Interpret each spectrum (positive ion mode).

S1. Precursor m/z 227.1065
79.0542 ... 109 C6H7+
93.0697 ... 157 C7H9+
97.1012 ... 95
107.0853 ... 168 C8H11+
109.1013 ... 87
121.0645 ... 100 C8H9O+
123.0805 ... 95 C8H11O+
125.0958 ... 272
135.0804 ... 99
143.0852 ... 192 C11H11+ (loss of C4H4O2)
155.0851 ... 105 C12H11+ (loss of C3H4O2)
156.0932 ... 150 C12H12+•
157.1008 ... 136 C12H13+ (loss of C3H2O2)
165.0697 ... 149 C13H9+ (loss of C2H6O2)
166.0775 ... 372 C13H10+•
167.0697 ... 121
168.0927 ... 98 C13H12+•
171.0804 ... 92 C12H11O+ (loss of C3H4O)
171.1162 ... 184 C13H15+ (loss of C2O2)
173.0957 ... 114 C12H13O+ (loss of C3H2O)
181.0491 ... 105
181.1007 ... 797 C14H13+ (loss of CH2O2)
184.0882 ... 131 C13H12O+•
185.0957 ... 155 C13H13O+ (loss of C2H2O)
199.1113 ... 573 C14H15O+ (loss of CO)
209.0958 ... 375 C15H13O+ (loss of H2O)
209.1169 ... 91
227.1062 ... 1000 C15H15O2+ (precursor)
Result: Ion formula C15H15O2+; adduct and structure open. Estimated probability 1.00. Eluted at 3.4 min.

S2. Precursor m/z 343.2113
79.0541 ... 145 C6H7+
81.0335 ... 130 C5H5O+
81.0699 ... 203 C6H9+
83.0493 ... 102 C5H7O+
83.0854 ... 97 C6H11+
85.0647 ... 116 C5H9O+
91.0539 ... 102 C7H7+
93.0697 ... 152 C7H9+
95.0489 ... 178 C6H7O+
95.0853 ... 269 C7H11+
97.0646 ... 103 C6H9O+
97.1011 ... 130 C7H13+
99.0438 ... 185 C5H7O2+
107.0852 ... 188 C8H11+
109.0645 ... 224 C7H9O+
109.1010 ... 95 C8H13+
113.0596 ... 92 C6H9O2+
119.0854 ... 92 C9H11+
123.0802 ... 110 C8H11O+
125.0960 ... 168
131.0853 ... 116 C10H11+
133.0283 ... 93 C8H5O2+
135.0803 ... 104
137.0593 ... 192 C8H9O2+
140.0463 ... 105 C7H8O3+•
166.0622 ... 96
181.0493 ... 1000 C9H9O4+
282.0888 ... 94
Result: Ion formula C18H31O6+; adduct and structure open. Another ion of the same compound would help confirm this. Estimated probability 0.91. Eluted at 3.6 min.

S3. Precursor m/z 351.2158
81.0700 ... 87 C6H9+
93.0698 ... 101 C7H9+
95.0488 ... 64 C6H7O+
95.0854 ... 117 C7H11+
97.0648 ... 69 C6H9O+
99.0439 ... 111
107.0854 ... 81 C8H11+
109.0649 ... 107 C7H9O+
109.1011 ... 61 C8H13+
119.0853 ... 72 C9H11+
121.0648 ... 58 C8H9O+
121.1008 ... 84 C9H13+
123.0802 ... 132 C8H11O+
125.0956 ... 86
133.1013 ... 69 C10H13+
135.0803 ... 71
145.1012 ... 76 C11H13+
147.1167 ... 82 C11H15+
149.0961 ... 62 C10H13O+
151.1118 ... 57
159.1167 ... 58 C12H15+
163.1116 ... 67 C11H15O+
189.1272 ... 57
205.1223 ... 61 C13H17O2+
223.1323 ... 62 C13H19O3+
315.1943 ... 91
333.2051 ... 154 C20H29O4+ (loss of H2O)
351.2145 ... 1000 C20H31O5+ (precursor)
Result: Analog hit: FA 18:3;O2 | [M+H-H2O]+ | delta +58.0055 | +C2H2O2. That gives C20H31O5+. The formula is firmer than the structure. Eluted at 4.4 min.

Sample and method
Study organism: Homo sapiens
MS platform: Q Exactive
Material: surface swab
Setting: house
Extract: ethanol
Data set: Homechem LCMS data
